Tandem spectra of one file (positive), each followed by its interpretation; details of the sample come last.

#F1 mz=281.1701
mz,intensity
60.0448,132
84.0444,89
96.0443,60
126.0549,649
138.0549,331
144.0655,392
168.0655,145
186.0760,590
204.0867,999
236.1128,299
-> Ion C11H25N2O6+, likely [M+NH4]+ of C11H21NO6; structure open. Confidence 0.92. Retention 0.4 min.
Chance of each structure for C11H21NO6 [M+NH4]+: 0.41 CC(=O)NC1C(OC(C)C)OC(CO)C(O)C1O; 0.26 CCCOC1OC(CO)C(O)C(O)C1NC(C)=O; 0.33 other
Peaks: m/z 60.0448 C2H6NO+; m/z 84.0444 C4H6NO+; m/z 96.0443 C5H6NO+; m/z 126.0549 C6H8NO2+; m/z 138.0549 C7H8NO2+; m/z 144.0655 C6H10NO3+; m/z 168.0655 C8H10NO3+; m/z 186.0760 C8H12NO4+ loss of C3H13NO2; m/z 204.0867 C8H14NO5+ loss of C3H11NO; m/z 236.1128 C9H18NO6+ loss of C2H7N

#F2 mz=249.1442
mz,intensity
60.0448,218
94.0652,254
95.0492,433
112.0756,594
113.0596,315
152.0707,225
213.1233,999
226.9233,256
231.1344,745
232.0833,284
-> Ion C10H21N2O5+, likely [M+H]+ of C10H20N2O5; structure open. Confidence 0.70. Retention 0.4 min.
Peaks: m/z 60.0448 C2H6NO+; m/z 94.0652 C6H8N+; m/z 95.0492 C6H7O+; m/z 112.0756 C6H10NO+; m/z 113.0596 C6H9O2+; m/z 152.0707 C8H10NO2+ loss of C2H11NO3; m/z 213.1233 C10H17N2O3+ loss of 2 H2O; m/z 231.1344 C10H19N2O4+ loss of H2O

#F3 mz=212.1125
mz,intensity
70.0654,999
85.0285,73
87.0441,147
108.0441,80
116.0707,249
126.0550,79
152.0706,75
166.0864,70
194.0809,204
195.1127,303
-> Ion formula C7H18NO6+; adduct and structure open. Confidence 0.99. Retention 0.4 min.
Peaks: m/z 85.0285 C4H5O2+; m/z 87.0441 C4H7O2+

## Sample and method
Organism: Mus musculus
MS platform: Q Exactive
Preparation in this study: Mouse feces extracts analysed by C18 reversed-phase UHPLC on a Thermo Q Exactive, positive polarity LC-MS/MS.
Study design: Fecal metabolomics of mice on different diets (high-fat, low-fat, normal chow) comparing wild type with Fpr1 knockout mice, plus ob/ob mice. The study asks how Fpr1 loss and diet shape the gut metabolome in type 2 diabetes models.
Medium: high-fat diet
Genotype: wild type
Material: feces
Project: SEED - Fpr1
Keywords: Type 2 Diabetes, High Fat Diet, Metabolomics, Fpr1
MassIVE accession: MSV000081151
